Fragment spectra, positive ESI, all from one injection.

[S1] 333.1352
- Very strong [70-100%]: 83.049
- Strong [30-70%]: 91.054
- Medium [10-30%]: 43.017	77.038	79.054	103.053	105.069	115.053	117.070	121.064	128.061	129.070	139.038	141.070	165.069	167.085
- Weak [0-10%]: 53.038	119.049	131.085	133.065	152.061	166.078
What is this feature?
Likely formula C18H20O6 ([M+H]+, ion C18H21O6+). tR 316 s.
Fragment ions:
- m/z 167.085 C13H11+
- m/z 165.069 C13H9+
- m/z 141.070 C11H9+
- m/z 139.038 C7H7O3+
- m/z 133.065 C9H9O+
- m/z 131.085 C10H11+
- m/z 129.070 C10H9+
- m/z 128.061 C10H8+•
- m/z 121.064 C8H9O+
- m/z 119.049 C8H7O+
- m/z 117.070 C9H9+
- m/z 115.053 C9H7+
- m/z 105.069 C8H9+
- m/z 103.053 C8H7+
- m/z 91.054 C7H7+
- m/z 83.049 C5H7O+
- m/z 79.054 C6H7+
- m/z 77.038 C6H5+
- m/z 53.038 C4H5+
- m/z 43.017 C2H3O+

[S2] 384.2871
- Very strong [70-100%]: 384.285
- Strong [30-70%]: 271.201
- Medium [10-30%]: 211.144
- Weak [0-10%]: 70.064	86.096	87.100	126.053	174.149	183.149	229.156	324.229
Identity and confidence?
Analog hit: diprotin A | CCC(C)C(N)C(=O)N1CCCC1C(=O)NC(C(=O)O)C(C)CC | [M+H]+ | delta +42.0470 | +C3H6. Likely C20H37N3O4, observed as [M+H]+. The scaffold is a hypothesis. tR 266 s.
Fragment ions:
- m/z 384.285 C20H38N3O4+ precursor
- m/z 271.201 C14H27N2O3+
- m/z 211.144 C11H19N2O2+
- m/z 183.149 C10H19N2O+
- m/z 174.149 C9H20NO2+
- m/z 86.096 C5H12N+
- m/z 70.064 C4H8N+

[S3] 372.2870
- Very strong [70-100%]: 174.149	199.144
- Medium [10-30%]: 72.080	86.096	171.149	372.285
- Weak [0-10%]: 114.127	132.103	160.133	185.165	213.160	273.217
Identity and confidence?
Likely formula C19H37N3O4 ([M+H]+, ion C19H38N3O4+). tR 261 s.
Fragment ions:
- m/z 372.285 C19H38N3O4+ precursor
- m/z 273.217 C14H29N2O3+
- m/z 213.160 C11H21N2O2+
- m/z 199.144 C10H19N2O2+
- m/z 185.165 C10H21N2O+
- m/z 174.149 C9H20NO2+
- m/z 171.149 C9H19N2O+
- m/z 160.133 C8H18NO2+
- m/z 86.096 C5H12N+
- m/z 72.080 C4H10N+

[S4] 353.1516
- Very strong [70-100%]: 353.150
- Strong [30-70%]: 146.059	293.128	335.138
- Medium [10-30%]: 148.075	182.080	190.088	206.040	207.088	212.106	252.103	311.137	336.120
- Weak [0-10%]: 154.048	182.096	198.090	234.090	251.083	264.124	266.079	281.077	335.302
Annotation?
Likely formula C20H20N2O4 ([M+H]+, ion C20H21N2O4+). tR 291 s.
Fragment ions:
- m/z 353.150 C20H21N2O4+ precursor
- m/z 336.120 C20H18NO4+
- m/z 335.138 C20H19N2O3+
- m/z 311.137 C18H19N2O3+
- m/z 293.128 C18H17N2O2+
- m/z 266.079 C16H12NO3+
- m/z 264.124 C14H18NO4+
- m/z 252.103 C16H14NO2+
- m/z 234.090 C16H12NO+
- m/z 212.106 C14H14NO+
- m/z 207.088 C11H13NO3+•
- m/z 198.090 C13H12NO+
- m/z 182.096 C13H12N+
- m/z 182.080 C9H12NO3+
- m/z 148.075 C9H10NO+
- m/z 146.059 C9H8NO+

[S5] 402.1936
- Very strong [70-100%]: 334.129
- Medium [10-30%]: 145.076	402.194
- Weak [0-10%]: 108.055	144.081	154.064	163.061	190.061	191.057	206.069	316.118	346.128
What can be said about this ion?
Likely formula C23H23N5O2 ([M+H]+, ion C23H24N5O2+). tR 268 s.
Fragment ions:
- m/z 402.194 C23H24N5O2+ precursor
- m/z 334.129 C18H16N5O2+
- m/z 206.069 C13H8N3+
- m/z 190.061 C9H8N3O2+
- m/z 163.061 C7H7N4O+
- m/z 154.064 C11H8N+
- m/z 145.076 C9H9N2+
- m/z 144.081 C10H10N+
Possible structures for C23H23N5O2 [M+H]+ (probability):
- C=CC(C)(C)n1cnc(C=C2NC(=O)C3Cc4c([nH]c5ccccc45)CN3C2=O)c1 (in silico) 6%
- C=CC(C)(C)C12C=c3c(O)nc(=Cc4cnc[nH]4)c(=O)n3C1N(C)c1ccccc12 (in silico) 5%
- not listed 89%

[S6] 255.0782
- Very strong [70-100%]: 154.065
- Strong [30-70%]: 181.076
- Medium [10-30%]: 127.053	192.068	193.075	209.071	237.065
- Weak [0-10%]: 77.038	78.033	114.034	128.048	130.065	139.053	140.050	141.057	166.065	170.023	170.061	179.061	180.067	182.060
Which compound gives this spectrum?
Likely formula C14H10N2O3 ([M+H]+, ion C14H11N2O3+). tR 270 s.
Fragment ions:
- m/z 237.065 C14H9N2O2+
- m/z 209.071 C13H9N2O+
- m/z 193.075 C13H9N2+
- m/z 192.068 C13H8N2+•
- m/z 182.060 C12H8NO+
- m/z 181.076 C12H9N2+
- m/z 166.065 C12H8N+
- m/z 154.065 C11H8N+
- m/z 139.053 C11H7+
- m/z 130.065 C9H8N+
- m/z 128.048 C9H6N+
- m/z 127.053 C10H7+
- m/z 78.033 C5H4N+
- m/z 77.038 C6H5+
Possible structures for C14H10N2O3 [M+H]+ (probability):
- 4-oxo-7-pyrrol-1-yl-1H-quinoline-3-carboxylic acid, O=C(O)c1c[nH]c2cc(-n3cccc3)ccc2c1=O 16%
- 4-oxo-2-(1H-pyrrol-2-yl)-3H-quinoline-3-carboxylic acid, O=C(O)C1C(=O)c2ccccc2N=C1c1ccc[nH]1 13%
- 1-oxo-4-(1H-pyrrol-2-yl)-2H-isoquinoline-3-carboxylic acid, O=C(O)c1[nH]c(=O)c2ccccc2c1-c1ccc[nH]1 5%
- 2-oxo-7-pyrrol-1-yl-1H-quinoline-3-carboxylic acid, O=C(O)c1cc2ccc(-n3cccc3)cc2[nH]c1=O 4%
- O=C1Nc2ccccc2C1=Cc1cc(C(=O)O)c[nH]1 3%
- not listed 59%

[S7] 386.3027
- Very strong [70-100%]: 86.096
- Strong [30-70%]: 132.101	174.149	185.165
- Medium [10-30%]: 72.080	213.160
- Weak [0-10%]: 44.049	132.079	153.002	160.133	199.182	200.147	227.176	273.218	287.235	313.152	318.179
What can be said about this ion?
Likely formula C20H39N3O4 ([M+H]+, ion C20H40N3O4+). tR 280 s.
Fragment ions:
- m/z 273.218 C14H29N2O3+
- m/z 213.160 C11H21N2O2+
- m/z 185.165 C10H21N2O+
- m/z 174.149 C9H20NO2+
- m/z 132.101 C6H14NO2+
- m/z 132.079 C9H10N+
- m/z 86.096 C5H12N+
- m/z 72.080 C4H10N+
- m/z 44.049 C2H6N+

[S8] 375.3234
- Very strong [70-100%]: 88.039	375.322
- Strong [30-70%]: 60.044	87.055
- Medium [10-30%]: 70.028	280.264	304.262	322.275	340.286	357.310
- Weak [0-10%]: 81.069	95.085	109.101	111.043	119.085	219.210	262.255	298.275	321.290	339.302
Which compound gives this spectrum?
Likely formula C20H42N2O4 ([M+H]+, ion C20H43N2O4+). tR 289 s.
Fragment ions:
- m/z 375.322 C20H43N2O4+ precursor
- m/z 357.310 C20H41N2O3+
- m/z 340.286 C20H38NO3+
- m/z 339.302 C20H39N2O2+
- m/z 322.275 C20H36NO2+
- m/z 321.290 C20H37N2O+
- m/z 304.262 C20H34NO+
- m/z 298.275 C18H36NO2+
- m/z 280.264 C18H34NO+
- m/z 119.085 C9H11+
- m/z 109.101 C8H13+
- m/z 95.085 C7H11+
- m/z 88.039 C3H6NO2+
- m/z 87.055 C3H7N2O+
- m/z 81.069 C6H9+
- m/z 70.028 C3H4NO+
- m/z 60.044 C2H6NO+

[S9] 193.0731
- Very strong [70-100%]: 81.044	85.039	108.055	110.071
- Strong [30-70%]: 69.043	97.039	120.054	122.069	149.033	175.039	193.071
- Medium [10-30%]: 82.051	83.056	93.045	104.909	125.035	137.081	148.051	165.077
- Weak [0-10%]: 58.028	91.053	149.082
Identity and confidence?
Composition C8H9N4O2+; not identified further. Possibly formed in the source. tR 288 s.
Fragment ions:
- m/z 193.071 C8H9N4O2+ precursor
- m/z 165.077 C7H9N4O+
- m/z 149.082 C7H9N4+
- m/z 149.033 C7H5N2O2+
- m/z 125.035 C5H5N2O2+
- m/z 110.071 C5H8N3+
- m/z 108.055 C5H6N3+
- m/z 97.039 C4H5N2O+
- m/z 93.045 C5H5N2+
- m/z 85.039 C3H5N2O+
- m/z 81.044 C4H5N2+
- m/z 69.043 C3H5N2+
- m/z 58.028 C2H4NO+

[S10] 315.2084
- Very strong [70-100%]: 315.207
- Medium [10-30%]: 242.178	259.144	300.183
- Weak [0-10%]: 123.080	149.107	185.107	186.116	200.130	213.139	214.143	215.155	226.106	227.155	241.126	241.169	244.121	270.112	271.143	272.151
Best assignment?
Composition C19H27N2O2+; not identified further. tR 311 s.
Fragment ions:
- m/z 315.207 C19H27N2O2+ precursor
- m/z 300.183 C18H24N2O2+•
- m/z 272.151 C16H20N2O2+•
- m/z 271.143 C16H19N2O2+
- m/z 259.144 C15H19N2O2+
- m/z 242.178 C16H22N2+•
- m/z 241.169 C16H21N2+
- m/z 227.155 C15H19N2+
- m/z 215.155 C14H19N2+
- m/z 213.139 C14H17N2+
- m/z 200.130 C13H16N2+•
- m/z 185.107 C12H13N2+

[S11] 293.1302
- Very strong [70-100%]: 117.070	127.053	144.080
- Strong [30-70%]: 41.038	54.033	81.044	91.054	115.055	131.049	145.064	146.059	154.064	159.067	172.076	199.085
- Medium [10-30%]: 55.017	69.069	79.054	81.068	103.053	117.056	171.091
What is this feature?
Likely formula C18H16N2O2 ([M+H]+, ion C18H17N2O2+). tR 276 s.
Fragment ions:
- m/z 199.085 C12H11N2O+
- m/z 172.076 C11H10NO+
- m/z 171.091 C11H11N2+
- m/z 159.067 C10H9NO+•
- m/z 154.064 C11H8N+
- m/z 146.059 C9H8NO+
- m/z 145.064 C10H9O+
- m/z 144.080 C10H10N+
- m/z 131.049 C9H7O+
- m/z 127.053 C10H7+
- m/z 117.070 C9H9+
- m/z 115.055 C9H7+
- m/z 91.054 C7H7+
- m/z 81.044 C4H5N2+
- m/z 79.054 C6H7+
- m/z 69.069 C5H9+
- m/z 55.017 C3H3O+
- m/z 41.038 C3H5+
Possible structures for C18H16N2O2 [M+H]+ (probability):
- 4-({5-[(4-hydroxyphenyl)methyl]pyrazin-2-yl}methyl)phenol, Oc1ccc(Cc2cnc(Cc3ccc(O)cc3)cn2)cc1 44%
- not listed 56%

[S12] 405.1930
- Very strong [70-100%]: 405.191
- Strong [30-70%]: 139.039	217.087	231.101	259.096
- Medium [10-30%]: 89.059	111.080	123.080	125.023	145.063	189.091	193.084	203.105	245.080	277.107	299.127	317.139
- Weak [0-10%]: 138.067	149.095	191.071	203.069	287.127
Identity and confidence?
Likely formula C22H28O7 ([M+H]+, ion C22H29O7+). Class: Furofurans. tR 309 s.
Fragment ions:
- m/z 405.191 C22H29O7+ precursor
- m/z 317.139 C18H21O5+
- m/z 299.127 C18H19O4+
- m/z 287.127 C17H19O4+
- m/z 277.107 C15H17O5+
- m/z 259.096 C15H15O4+
- m/z 245.080 C14H13O4+
- m/z 231.101 C14H15O3+
- m/z 203.105 C13H15O2+
- m/z 203.069 C12H11O3+
- m/z 191.071 C11H11O3+
- m/z 189.091 C12H13O2+
- m/z 149.095 C10H13O+
- m/z 145.063 C10H9O+
- m/z 139.039 C7H7O3+
- m/z 138.067 C8H10O2+•
- m/z 125.023 C6H5O3+
- m/z 123.080 C8H11O+
- m/z 111.080 C7H11O+
- m/z 89.059 C4H9O2+
Possible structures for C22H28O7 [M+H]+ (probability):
- Asteltoxin C, COc1cc(=O)oc(C=CC=CC=CC2OC3OC(C)C(C)(O)C3(C)C2O)c1C 12%
- not listed 88%

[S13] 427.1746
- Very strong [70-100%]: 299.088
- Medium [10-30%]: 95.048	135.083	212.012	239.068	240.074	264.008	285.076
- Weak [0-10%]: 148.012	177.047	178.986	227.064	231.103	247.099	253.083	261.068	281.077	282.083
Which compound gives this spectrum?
Likely formula C22H28O7 ([M+Na]+, ion C22H28NaO7+). tR 305 s.
Fragment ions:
- m/z 299.088 C15H16NaO5+
- m/z 285.076 C16H13O5+
- m/z 253.083 C14H14NaO3+
- m/z 240.074 C13H13NaO3+•
- m/z 239.068 C13H12NaO3+
Possible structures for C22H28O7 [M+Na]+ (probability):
- Asteltoxin C, COc1cc(=O)oc(C=CC=CC=CC2OC3OC(C)C(C)(O)C3(C)C2O)c1C 45%
- not listed 55%

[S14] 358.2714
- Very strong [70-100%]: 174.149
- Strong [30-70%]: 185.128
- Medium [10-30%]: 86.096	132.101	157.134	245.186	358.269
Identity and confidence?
Likely formula C18H35N3O4 ([M+H]+, ion C18H36N3O4+). Class: Polypeptides. tR 258 s.
Fragment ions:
- m/z 358.269 C18H36N3O4+ precursor
- m/z 245.186 C12H25N2O3+
- m/z 185.128 C9H17N2O2+
- m/z 174.149 C9H20NO2+
- m/z 157.134 C8H17N2O+
- m/z 132.101 C6H14NO2+
- m/z 86.096 C5H12N+

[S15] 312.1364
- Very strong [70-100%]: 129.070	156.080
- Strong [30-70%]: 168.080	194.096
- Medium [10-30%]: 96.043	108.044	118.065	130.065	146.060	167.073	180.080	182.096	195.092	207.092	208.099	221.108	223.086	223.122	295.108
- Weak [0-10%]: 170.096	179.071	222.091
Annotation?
Likely formula C17H17N3O3 ([M+H]+, ion C17H18N3O3+). tR 264 s.
Fragment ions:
- m/z 295.108 C17H15N2O3+
- m/z 223.122 C15H15N2+
- m/z 223.086 C14H11N2O+
- m/z 222.091 C15H12NO+
- m/z 221.108 C15H13N2+
- m/z 208.099 C14H12N2+•
- m/z 207.092 C14H11N2+
- m/z 195.092 C13H11N2+
- m/z 194.096 C14H12N+
- m/z 182.096 C13H12N+
- m/z 180.080 C13H10N+
- m/z 170.096 C12H12N+
- m/z 168.080 C12H10N+
- m/z 167.073 C12H9N+•
- m/z 156.080 C11H10N+
- m/z 146.060 C9H8NO+
- m/z 130.065 C9H8N+
- m/z 129.070 C10H9+
- m/z 118.065 C8H8N+
- m/z 108.044 C6H6NO+
- m/z 96.043 C5H6NO+

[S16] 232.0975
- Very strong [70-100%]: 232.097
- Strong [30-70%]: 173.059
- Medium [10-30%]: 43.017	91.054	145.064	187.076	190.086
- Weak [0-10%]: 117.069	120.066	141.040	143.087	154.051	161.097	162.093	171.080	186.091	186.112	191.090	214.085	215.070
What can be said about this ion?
Likely formula C13H13NO3 ([M+H]+, ion C13H14NO3+). tR 294 s.
Fragment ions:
- m/z 232.097 C13H14NO3+ precursor
- m/z 215.070 C13H11O3+
- m/z 214.085 C13H12NO2+
- m/z 190.086 C11H12NO2+
- m/z 187.076 C12H11O2+
- m/z 186.091 C12H12NO+
- m/z 173.059 C11H9O2+
- m/z 171.080 C12H11O+
- m/z 145.064 C10H9O+
- m/z 117.069 C9H9+
- m/z 91.054 C7H7+
- m/z 43.017 C2H3O+
Possible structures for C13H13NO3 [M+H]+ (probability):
- 3-acetyl-3-benzylpyrrolidine-2,5-dione, CC(=O)C1(Cc2ccccc2)CC(=O)NC1=O 23%
- 3-acetyl-5-benzyl-5-hydroxy-1H-pyrrol-2-one, CC(=O)C1=CC(O)(Cc2ccccc2)NC1=O 6%
- CC(=O)C1=C(O)C(=O)NC1Cc1ccccc1 (in silico) 3%
- not listed 68%

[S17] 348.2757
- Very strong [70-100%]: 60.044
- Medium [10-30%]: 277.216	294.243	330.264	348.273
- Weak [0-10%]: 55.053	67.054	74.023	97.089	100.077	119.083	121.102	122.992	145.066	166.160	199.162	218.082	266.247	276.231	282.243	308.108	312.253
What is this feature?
Ion formula probably C18H38NO5+. tR 273 s.
Fragment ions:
- m/z 348.273 C18H38NO5+ precursor
- m/z 330.264 C18H36NO4+
- m/z 312.253 C18H34NO3+
- m/z 294.243 C18H32NO2+
- m/z 282.243 C17H32NO2+
- m/z 277.216 C18H29O2+
- m/z 276.231 C18H30NO+
- m/z 266.247 C17H32NO+
- m/z 121.102 C9H13+
- m/z 74.023 C2H4NO2+
- m/z 60.044 C2H6NO+
- m/z 55.053 C4H7+

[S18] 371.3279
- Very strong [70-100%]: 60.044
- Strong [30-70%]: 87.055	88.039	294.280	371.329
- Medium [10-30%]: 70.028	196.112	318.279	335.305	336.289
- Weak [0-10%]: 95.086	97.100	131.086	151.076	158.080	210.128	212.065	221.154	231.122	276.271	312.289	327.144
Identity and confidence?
Composition C21H43N2O3+; not identified further. tR 309 s.
Fragment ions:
- m/z 371.329 C21H43N2O3+ precursor
- m/z 336.289 C21H38NO2+
- m/z 335.305 C21H39N2O+
- m/z 318.279 C21H36NO+
- m/z 312.289 C19H38NO2+
- m/z 294.280 C19H36NO+
- m/z 158.080 C7H12NO3+
- m/z 151.076 C9H11O2+
- m/z 131.086 C10H11+
- m/z 95.086 C7H11+
- m/z 88.039 C3H6NO2+
- m/z 87.055 C3H7N2O+
- m/z 70.028 C3H4NO+
- m/z 60.044 C2H6NO+

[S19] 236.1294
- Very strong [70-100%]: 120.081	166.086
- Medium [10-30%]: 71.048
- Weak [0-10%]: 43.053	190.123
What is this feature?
Putatively Phe-C4:0 (C13H17NO3, [M+H]+): C(=O)(CCC)NC(Cc1ccccc1)C(=O)O. tR 259 s.
Fragment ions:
- m/z 190.123 C12H16NO+
- m/z 166.086 C9H12NO2+ (*NC(Cc1ccccc1)C(=O)O)
- m/z 120.081 C8H10N+ phenylalanine immonium
- m/z 71.048 C4H7O+ (*C(=O)CCC)

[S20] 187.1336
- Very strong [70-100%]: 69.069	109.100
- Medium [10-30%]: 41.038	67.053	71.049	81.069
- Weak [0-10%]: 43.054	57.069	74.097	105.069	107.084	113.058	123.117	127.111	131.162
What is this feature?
Likely formula C10H18O3 ([M+H]+, ion C10H19O3+). tR 275 s.
Fragment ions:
- m/z 123.117 C9H15+
- m/z 113.058 C6H9O2+
- m/z 109.100 C8H13+
- m/z 107.084 C8H11+
- m/z 81.069 C6H9+
- m/z 71.049 C4H7O+
- m/z 69.069 C5H9+
- m/z 67.053 C5H7+
- m/z 43.054 C3H7+
- m/z 41.038 C3H5+
Possible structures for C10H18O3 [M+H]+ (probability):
- 2-(2,6,6-trimethyloxan-2-yl)acetic acid, CC1(C)CCCC(C)(CC(=O)O)O1 12%
- not listed 88%

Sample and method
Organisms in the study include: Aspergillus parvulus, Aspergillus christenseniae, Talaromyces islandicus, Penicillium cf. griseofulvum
MS platform: 6545 Q-TOF LC/MS
Project: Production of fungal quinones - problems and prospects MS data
Keywords: Penicillium, quinones, toluquinone, terreic acid, anthraquinones
Repository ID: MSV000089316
